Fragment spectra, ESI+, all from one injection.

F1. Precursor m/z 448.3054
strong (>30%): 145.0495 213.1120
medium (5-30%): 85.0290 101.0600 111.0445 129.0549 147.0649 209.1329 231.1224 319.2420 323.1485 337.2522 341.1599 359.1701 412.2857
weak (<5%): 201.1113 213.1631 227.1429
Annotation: The ion is C26H42NO5+. Observed at 7.9 min.
Annotated peaks: 85.0290 C4H5O2+; 101.0600 C5H9O2+; 111.0445 C6H7O2+; 129.0549 C6H9O3+; 145.0495 C6H9O4+; 147.0649 C6H11O4+; 209.1329 C16H17+; 213.1120 C11H17O4+; 227.1429 C16H19O+; 231.1224 C11H19O5+; 319.2420 C24H31+; 412.2857 C26H38NO3+

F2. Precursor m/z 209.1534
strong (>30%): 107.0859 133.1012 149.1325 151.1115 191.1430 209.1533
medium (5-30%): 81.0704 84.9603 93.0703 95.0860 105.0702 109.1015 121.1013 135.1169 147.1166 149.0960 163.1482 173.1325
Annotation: The ion is C13H21O2+. Observed at 7.7 min.
Annotated peaks: 81.0704 C6H9+; 93.0703 C7H9+; 95.0860 C7H11+; 105.0702 C8H9+; 107.0859 C8H11+; 109.1015 C8H13+; 121.1013 C9H13+; 133.1012 C10H13+; 135.1169 C10H15+; 147.1166 C11H15+; 149.0960 C10H13O+; 149.1325 C11H17+; 151.1115 C10H15O+; 163.1482 C12H19+; 173.1325 C13H17+; 191.1430 C13H19O+; 209.1533 C13H21O2+ (precursor)

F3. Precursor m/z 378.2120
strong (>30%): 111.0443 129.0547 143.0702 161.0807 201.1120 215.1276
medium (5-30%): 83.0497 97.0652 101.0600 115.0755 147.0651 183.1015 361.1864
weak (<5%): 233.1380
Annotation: Ion C17H32NO8+, likely [M+NH4]+ of C17H28O8; structure open. Observed at 8.0 min.
Annotated peaks: 83.0497 C5H7O+; 97.0652 C6H9O+; 101.0600 C5H9O2+; 111.0443 C6H7O2+; 115.0755 C6H11O2+; 129.0547 C6H9O3+; 143.0702 C7H11O3+; 147.0651 C6H11O4+; 161.0807 C7H13O4+; 183.1015 C10H15O3+; 201.1120 C10H17O4+; 215.1276 C11H19O4+; 361.1864 C17H29O8+
Ranked candidates for C17H28O8 [M+NH4]+: COC(=O)CCCCC(=O)OCCCCOC(=O)CCCCC(=O)O (in silico), p=0.07; O=C(O)CCCCCC(=O)OCCCCOC(=O)CCCCC(=O)O (in silico), p=0.04; not listed, p=0.89

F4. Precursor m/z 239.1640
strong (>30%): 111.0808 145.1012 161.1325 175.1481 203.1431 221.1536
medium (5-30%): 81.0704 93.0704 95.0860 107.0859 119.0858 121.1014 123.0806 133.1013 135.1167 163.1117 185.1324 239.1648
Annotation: Ion C14H23O3+, likely [M+H]+ of C14H22O3; structure open. Observed at 8.1 min.
Annotated peaks: 81.0704 C6H9+; 93.0704 C7H9+; 95.0860 C7H11+; 107.0859 C8H11+; 111.0808 C7H11O+; 119.0858 C9H11+; 121.1014 C9H13+; 123.0806 C8H11O+; 133.1013 C10H13+; 135.1167 C10H15+; 145.1012 C11H13+; 161.1325 C12H17+; 163.1117 C11H15O+; 175.1481 C13H19+; 185.1324 C14H17+; 203.1431 C14H19O+; 221.1536 C14H21O2+; 239.1648 C14H23O3+ (precursor)

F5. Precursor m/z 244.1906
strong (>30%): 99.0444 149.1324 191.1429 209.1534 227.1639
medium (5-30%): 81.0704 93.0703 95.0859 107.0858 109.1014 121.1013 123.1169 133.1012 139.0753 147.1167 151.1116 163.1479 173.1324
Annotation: Ion C13H26NO3+, likely [M+NH4]+ of C13H22O3; structure open. Observed at 7.6 min.
Annotated peaks: 81.0704 C6H9+; 93.0703 C7H9+; 95.0859 C7H11+; 99.0444 C5H7O2+; 107.0858 C8H11+; 109.1014 C8H13+; 121.1013 C9H13+; 123.1169 C9H15+; 133.1012 C10H13+; 147.1167 C11H15+; 149.1324 C11H17+; 151.1116 C10H15O+; 163.1479 C12H19+; 173.1324 C13H17+; 191.1429 C13H19O+; 209.1534 C13H21O2+; 227.1639 C13H23O3+

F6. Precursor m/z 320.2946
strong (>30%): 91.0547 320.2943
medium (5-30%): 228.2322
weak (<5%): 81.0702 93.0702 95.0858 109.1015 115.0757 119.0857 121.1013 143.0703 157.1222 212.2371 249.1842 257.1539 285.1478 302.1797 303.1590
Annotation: The ion is C21H38NO+. Likely class: Benzene and substituted derivatives. Observed at 7.7 min.
Annotated peaks: 91.0547 C7H7+; 109.1015 C8H13+; 119.0857 C9H11+; 212.2371 C14H30N+; 228.2322 C14H30NO+; 320.2943 C21H38NO+ (precursor)
Ranked candidates for C21H38NO [M]+: benzyl-(2-hydroxydodecyl)-dimethylazanium, CCCCCCCCCCC(O)C[N+](C)(C)Cc1ccccc1, p=0.18; benzyl-(12-hydroxydodecyl)-dimethylazanium, C[N+](C)(CCCCCCCCCCCCO)Cc1ccccc1, p=0.12; benzyl-(11-hydroxydodecyl)-dimethylazanium, CC(O)CCCCCCCCCC[N+](C)(C)Cc1ccccc1, p=0.05; not listed, p=0.65

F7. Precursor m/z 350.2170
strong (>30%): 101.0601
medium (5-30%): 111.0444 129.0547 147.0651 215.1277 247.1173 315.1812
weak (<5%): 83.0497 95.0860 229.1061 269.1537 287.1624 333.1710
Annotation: Ion C16H32NO7+, likely [M+NH4]+ of C16H28O7; structure open. Observed at 8.1 min.
Annotated peaks: 101.0601 C5H9O2+; 111.0444 C6H7O2+; 129.0547 C6H9O3+; 147.0651 C6H11O4+; 215.1277 C11H19O4+; 247.1173 C11H19O6+; 315.1812 C16H27O6+

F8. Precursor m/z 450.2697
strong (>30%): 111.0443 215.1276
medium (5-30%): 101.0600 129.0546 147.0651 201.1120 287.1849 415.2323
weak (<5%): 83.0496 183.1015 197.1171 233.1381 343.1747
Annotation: Ion C21H40NO9+, likely [M+NH4]+ of C21H36O9; structure open. Observed at 8.0 min.
Annotated peaks: 83.0496 C5H7O+; 101.0600 C5H9O2+; 111.0443 C6H7O2+; 129.0546 C6H9O3+; 147.0651 C6H11O4+; 201.1120 C10H17O4+; 215.1276 C11H19O4+; 287.1849 C15H27O5+; 415.2323 C21H35O8+

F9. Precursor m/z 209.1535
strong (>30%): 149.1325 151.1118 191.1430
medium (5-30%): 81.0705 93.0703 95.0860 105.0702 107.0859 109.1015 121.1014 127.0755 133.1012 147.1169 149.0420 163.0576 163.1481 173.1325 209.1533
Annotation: The ion is C13H21O2+. Observed at 7.6 min.
Annotated peaks: 81.0705 C6H9+; 93.0703 C7H9+; 95.0860 C7H11+; 105.0702 C8H9+; 107.0859 C8H11+; 109.1015 C8H13+; 121.1014 C9H13+; 127.0755 C7H11O2+; 133.1012 C10H13+; 147.1169 C11H15+; 149.1325 C11H17+; 151.1118 C10H15O+; 163.1481 C12H19+; 173.1325 C13H17+; 191.1430 C13H19O+; 209.1533 C13H21O2+ (precursor)

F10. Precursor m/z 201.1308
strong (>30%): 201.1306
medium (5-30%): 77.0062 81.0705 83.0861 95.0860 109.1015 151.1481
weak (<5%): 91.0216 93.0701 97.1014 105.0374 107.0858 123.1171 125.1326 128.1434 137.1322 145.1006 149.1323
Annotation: The ion is C11H21OS+. Observed at 7.6 min.
Annotated peaks: 77.0062 C2H5OS+; 81.0705 C6H9+; 83.0861 C6H11+; 91.0216 C3H7OS+; 93.0701 C7H9+; 95.0860 C7H11+; 97.1014 C7H13+; 105.0374 C4H9OS+; 107.0858 C8H11+; 109.1015 C8H13+; 123.1171 C9H15+; 125.1326 C9H17+; 137.1322 C10H17+; 149.1323 C11H17+; 151.1481 C11H19+; 201.1306 C11H21OS+ (precursor)

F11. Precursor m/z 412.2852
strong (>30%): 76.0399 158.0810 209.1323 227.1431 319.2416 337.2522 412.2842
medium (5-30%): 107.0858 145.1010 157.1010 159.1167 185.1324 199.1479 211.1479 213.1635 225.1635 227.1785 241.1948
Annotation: Ion C26H38NO3+, likely [M+H-2H2O]+ of C26H41NO5; structure open. Observed at 7.7 min.
Annotated peaks: 76.0399 C2H6NO2+; 107.0858 C8H11+; 145.1010 C11H13+; 157.1010 C12H13+; 158.0810 C7H12NO3+; 159.1167 C12H15+; 185.1324 C14H17+; 199.1479 C15H19+; 209.1323 C16H17+; 211.1479 C16H19+; 213.1635 C16H21+; 225.1635 C17H21+; 227.1431 C16H19O+; 241.1948 C18H25+; 319.2416 C24H31+; 337.2522 C24H33O+; 412.2842 C26H38NO3+ (precursor)

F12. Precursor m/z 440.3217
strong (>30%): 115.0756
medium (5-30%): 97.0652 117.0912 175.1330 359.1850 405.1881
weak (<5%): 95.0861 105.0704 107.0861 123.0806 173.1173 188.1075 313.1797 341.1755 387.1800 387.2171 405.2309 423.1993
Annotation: Ion C21H46NO8+, likely [M+NH4]+ of C21H42O8; structure open. Likely class: Organooxygen compounds. Observed at 7.4 min.
Annotated peaks: 97.0652 C6H9O+; 115.0756 C6H11O2+; 117.0912 C6H13O2+; 173.1173 C9H17O3+; 175.1330 C9H19O3+

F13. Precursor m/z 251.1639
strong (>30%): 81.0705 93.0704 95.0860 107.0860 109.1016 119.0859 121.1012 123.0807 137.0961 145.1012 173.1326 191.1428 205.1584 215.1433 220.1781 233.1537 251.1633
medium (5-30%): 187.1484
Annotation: The ion is C15H23O3+. Observed at 7.7 min.
Annotated peaks: 81.0705 C6H9+; 93.0704 C7H9+; 95.0860 C7H11+; 107.0860 C8H11+; 109.1016 C8H13+; 119.0859 C9H11+; 121.1012 C9H13+; 123.0807 C8H11O+; 137.0961 C9H13O+; 145.1012 C11H13+; 173.1326 C13H17+; 187.1484 C14H19+; 191.1428 C13H19O+; 205.1584 C14H21O+; 215.1433 C15H19O+; 233.1537 C15H21O2+; 251.1633 C15H23O3+ (precursor)

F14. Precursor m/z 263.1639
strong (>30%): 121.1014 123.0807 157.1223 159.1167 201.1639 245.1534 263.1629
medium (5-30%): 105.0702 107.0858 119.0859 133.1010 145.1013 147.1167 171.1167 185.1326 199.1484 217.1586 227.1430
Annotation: Not annotated. Observed at 8.0 min.

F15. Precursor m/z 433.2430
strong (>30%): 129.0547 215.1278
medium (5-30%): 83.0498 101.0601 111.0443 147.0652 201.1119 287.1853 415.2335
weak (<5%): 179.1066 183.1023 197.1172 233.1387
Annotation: The ion is C21H37O9+. Observed at 8.1 min.
Annotated peaks: 83.0498 C5H7O+; 101.0601 C5H9O2+; 111.0443 C6H7O2+; 129.0547 C6H9O3+; 147.0652 C6H11O4+; 201.1119 C10H17O4+; 215.1278 C11H19O4+; 287.1853 C15H27O5+; 415.2335 C21H35O8+

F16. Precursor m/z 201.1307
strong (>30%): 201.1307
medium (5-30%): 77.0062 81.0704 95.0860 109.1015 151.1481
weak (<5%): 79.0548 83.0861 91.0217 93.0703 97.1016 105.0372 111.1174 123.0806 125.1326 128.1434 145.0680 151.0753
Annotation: The ion is C11H21OS+. Observed at 7.4 min.
Annotated peaks: 77.0062 C2H5OS+; 79.0548 C6H7+; 81.0704 C6H9+; 83.0861 C6H11+; 91.0217 C3H7OS+; 93.0703 C7H9+; 95.0860 C7H11+; 97.1016 C7H13+; 105.0372 C4H9OS+; 109.1015 C8H13+; 111.1174 C8H15+; 123.0806 C8H11O+; 125.1326 C9H17+; 151.1481 C11H19+; 201.1307 C11H21OS+ (precursor)

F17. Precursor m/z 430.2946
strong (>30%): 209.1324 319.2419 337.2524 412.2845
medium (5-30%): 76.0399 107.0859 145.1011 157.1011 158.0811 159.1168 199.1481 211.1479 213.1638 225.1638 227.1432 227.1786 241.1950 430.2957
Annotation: The ion is C26H40NO4+. Observed at 7.8 min.
Annotated peaks: 76.0399 C2H6NO2+; 107.0859 C8H11+; 145.1011 C11H13+; 157.1011 C12H13+; 158.0811 C7H12NO3+; 159.1168 C12H15+; 199.1481 C15H19+; 209.1324 C16H17+; 211.1479 C16H19+; 213.1638 C16H21+; 225.1638 C17H21+; 227.1432 C16H19O+; 241.1950 C18H25+; 319.2419 C24H31+; 337.2524 C24H33O+; 412.2845 C26H38NO3+; 430.2957 C26H40NO4+ (precursor)

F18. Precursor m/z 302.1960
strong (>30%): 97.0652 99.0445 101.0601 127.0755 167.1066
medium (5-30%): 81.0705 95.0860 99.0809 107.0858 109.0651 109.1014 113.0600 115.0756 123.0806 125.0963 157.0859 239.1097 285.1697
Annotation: The ion is C15H28NO5+. Observed at 7.7 min.
Annotated peaks: 81.0705 C6H9+; 95.0860 C7H11+; 97.0652 C6H9O+; 99.0445 C5H7O2+; 99.0809 C6H11O+; 101.0601 C5H9O2+; 107.0858 C8H11+; 109.0651 C7H9O+; 109.1014 C8H13+; 113.0600 C6H9O2+; 115.0756 C6H11O2+; 123.0806 C8H11O+; 125.0963 C8H13O+; 127.0755 C7H11O2+; 157.0859 C8H13O3+; 167.1066 C10H15O2+; 285.1697 C15H25O5+

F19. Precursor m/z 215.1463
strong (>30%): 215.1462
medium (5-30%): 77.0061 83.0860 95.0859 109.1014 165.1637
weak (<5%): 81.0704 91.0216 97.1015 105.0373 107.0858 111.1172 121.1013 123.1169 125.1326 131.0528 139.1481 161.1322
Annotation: The ion is C12H23OS+. Observed at 8.1 min.
Annotated peaks: 77.0061 C2H5OS+; 81.0704 C6H9+; 83.0860 C6H11+; 91.0216 C3H7OS+; 95.0859 C7H11+; 97.1015 C7H13+; 105.0373 C4H9OS+; 107.0858 C8H11+; 109.1014 C8H13+; 111.1172 C8H15+; 121.1013 C9H13+; 123.1169 C9H15+; 125.1326 C9H17+; 131.0528 C6H11OS+; 139.1481 C10H19+; 161.1322 C12H17+; 165.1637 C12H21+; 215.1462 C12H23OS+ (precursor)

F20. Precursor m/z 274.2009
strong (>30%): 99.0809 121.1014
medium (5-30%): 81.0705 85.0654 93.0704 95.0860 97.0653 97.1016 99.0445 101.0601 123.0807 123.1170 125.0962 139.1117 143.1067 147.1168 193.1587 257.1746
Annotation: The ion is C14H28NO4+. Observed at 7.9 min.
Annotated peaks: 81.0705 C6H9+; 85.0654 C5H9O+; 93.0704 C7H9+; 95.0860 C7H11+; 97.0653 C6H9O+; 97.1016 C7H13+; 99.0445 C5H7O2+; 99.0809 C6H11O+; 101.0601 C5H9O2+; 121.1014 C9H13+; 123.0807 C8H11O+; 123.1170 C9H15+; 125.0962 C8H13O+; 139.1117 C9H15O+; 143.1067 C8H15O2+; 147.1168 C11H15+; 193.1587 C13H21O+; 257.1746 C14H25O4+

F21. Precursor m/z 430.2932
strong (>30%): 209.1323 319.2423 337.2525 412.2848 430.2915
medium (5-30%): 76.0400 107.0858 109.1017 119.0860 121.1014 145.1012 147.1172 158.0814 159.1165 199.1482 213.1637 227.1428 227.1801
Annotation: No confident match or formula. Observed at 7.8 min.

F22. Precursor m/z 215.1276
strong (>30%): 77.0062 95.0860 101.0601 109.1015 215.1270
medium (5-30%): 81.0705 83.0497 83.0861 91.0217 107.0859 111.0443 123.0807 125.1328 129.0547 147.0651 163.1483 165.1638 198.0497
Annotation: The ion is C11H19O4+. May be an in-source fragment. Observed at 7.4 min.
Annotated peaks: 81.0705 C6H9+; 83.0497 C5H7O+; 83.0861 C6H11+; 95.0860 C7H11+; 101.0601 C5H9O2+; 107.0859 C8H11+; 109.1015 C8H13+; 111.0443 C6H7O2+; 123.0807 C8H11O+; 125.1328 C9H17+; 129.0547 C6H9O3+; 147.0651 C6H11O4+; 215.1270 C11H19O4+ (precursor)

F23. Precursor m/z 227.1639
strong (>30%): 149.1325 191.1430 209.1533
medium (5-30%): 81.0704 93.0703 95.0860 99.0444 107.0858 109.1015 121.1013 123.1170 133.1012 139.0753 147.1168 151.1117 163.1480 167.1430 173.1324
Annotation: The ion is C13H23O3+. Observed at 7.6 min.
Annotated peaks: 81.0704 C6H9+; 93.0703 C7H9+; 95.0860 C7H11+; 99.0444 C5H7O2+; 107.0858 C8H11+; 109.1015 C8H13+; 121.1013 C9H13+; 123.1170 C9H15+; 133.1012 C10H13+; 139.0753 C8H11O2+; 147.1168 C11H15+; 149.1325 C11H17+; 151.1117 C10H15O+; 163.1480 C12H19+; 167.1430 C11H19O+; 173.1324 C13H17+; 191.1430 C13H19O+; 209.1533 C13H21O2+

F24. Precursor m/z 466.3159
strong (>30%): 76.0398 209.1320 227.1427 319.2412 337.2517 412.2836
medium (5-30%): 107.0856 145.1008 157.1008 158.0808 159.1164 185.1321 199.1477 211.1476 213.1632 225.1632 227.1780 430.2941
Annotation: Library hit: glycocholic acid; C26H43NO6; [M+H]+; O=C(O)CNC(=O)CCC(C)C1CCC2C3C(O)CC4CC(O)CCC4(C)C3CC(O)C12C. Observed at 7.7 min.
Annotated peaks: 76.0398 C2H6NO2+; 107.0856 C8H11+; 145.1008 C11H13+; 157.1008 C12H13+; 158.0808 C7H12NO3+ from *C(C)CCC(=O)NCC(=O)O; 159.1164 C12H15+; 185.1321 C14H17+; 199.1477 C15H19+; 209.1320 C16H17+; 211.1476 C16H19+; 213.1632 C16H21+; 225.1632 C17H21+; 227.1427 C16H19O+; 412.2836 C23H40O6+•

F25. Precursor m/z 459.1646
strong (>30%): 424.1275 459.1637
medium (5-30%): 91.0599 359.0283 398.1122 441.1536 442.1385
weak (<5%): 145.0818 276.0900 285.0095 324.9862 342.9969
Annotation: No confident match or formula. Observed at 7.7 min.

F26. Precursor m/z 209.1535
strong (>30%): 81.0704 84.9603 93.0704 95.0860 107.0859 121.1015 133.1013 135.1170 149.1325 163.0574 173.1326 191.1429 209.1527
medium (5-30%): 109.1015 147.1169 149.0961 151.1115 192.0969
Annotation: The ion is C13H21O2+. Observed at 7.5 min.
Annotated peaks: 81.0704 C6H9+; 93.0704 C7H9+; 95.0860 C7H11+; 107.0859 C8H11+; 109.1015 C8H13+; 121.1015 C9H13+; 133.1013 C10H13+; 135.1170 C10H15+; 147.1169 C11H15+; 149.0961 C10H13O+; 149.1325 C11H17+; 151.1115 C10H15O+; 173.1326 C13H17+; 191.1429 C13H19O+; 209.1527 C13H21O2+ (precursor)

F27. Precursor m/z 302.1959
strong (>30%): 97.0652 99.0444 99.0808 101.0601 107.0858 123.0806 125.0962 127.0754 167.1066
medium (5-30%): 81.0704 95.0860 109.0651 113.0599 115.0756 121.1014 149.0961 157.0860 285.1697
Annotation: The ion is C15H28NO5+. Observed at 7.6 min.
Annotated peaks: 81.0704 C6H9+; 95.0860 C7H11+; 97.0652 C6H9O+; 99.0444 C5H7O2+; 99.0808 C6H11O+; 101.0601 C5H9O2+; 107.0858 C8H11+; 109.0651 C7H9O+; 113.0599 C6H9O2+; 115.0756 C6H11O2+; 121.1014 C9H13+; 123.0806 C8H11O+; 125.0962 C8H13O+; 127.0754 C7H11O2+; 149.0961 C10H13O+; 157.0860 C8H13O3+; 167.1066 C10H15O2+; 285.1697 C15H25O5+

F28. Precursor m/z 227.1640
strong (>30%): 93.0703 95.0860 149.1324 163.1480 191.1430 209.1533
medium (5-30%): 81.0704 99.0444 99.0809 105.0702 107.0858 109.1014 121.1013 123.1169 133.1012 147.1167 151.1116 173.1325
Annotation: The ion is C13H23O3+. Observed at 7.5 min.
Annotated peaks: 81.0704 C6H9+; 93.0703 C7H9+; 95.0860 C7H11+; 99.0444 C5H7O2+; 99.0809 C6H11O+; 105.0702 C8H9+; 107.0858 C8H11+; 109.1014 C8H13+; 121.1013 C9H13+; 123.1169 C9H15+; 133.1012 C10H13+; 147.1167 C11H15+; 149.1324 C11H17+; 151.1116 C10H15O+; 163.1480 C12H19+; 173.1325 C13H17+; 191.1430 C13H19O+; 209.1533 C13H21O2+

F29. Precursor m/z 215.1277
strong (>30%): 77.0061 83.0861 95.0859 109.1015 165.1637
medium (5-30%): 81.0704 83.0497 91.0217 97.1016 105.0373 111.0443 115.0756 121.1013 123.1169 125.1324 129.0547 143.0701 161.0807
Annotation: The ion is C11H19O4+. May be an in-source fragment. Observed at 7.9 min.
Annotated peaks: 81.0704 C6H9+; 83.0497 C5H7O+; 83.0861 C6H11+; 95.0859 C7H11+; 97.1016 C7H13+; 109.1015 C8H13+; 111.0443 C6H7O2+; 115.0756 C6H11O2+; 121.1013 C9H13+; 123.1169 C9H15+; 125.1324 C9H17+; 129.0547 C6H9O3+; 143.0701 C7H11O3+; 161.0807 C7H13O4+

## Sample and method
Source given for the study: environmental samples
Acquired on: Q Exactive
Study design: Dissolved organic matter was collected from seawater at reef and nearshore sites around Aruba to profile its chemistry by untargeted mass spectrometry. Reef and nearshore site types are compared, with extraction and analysis blanks included.
Material: seawater dissolved organic matter
Setting: reef
Depth (m): 10
Extract: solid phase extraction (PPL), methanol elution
Method: C18 reverse phase, Q Exactive
Title: DOM samples from Aruba 2019
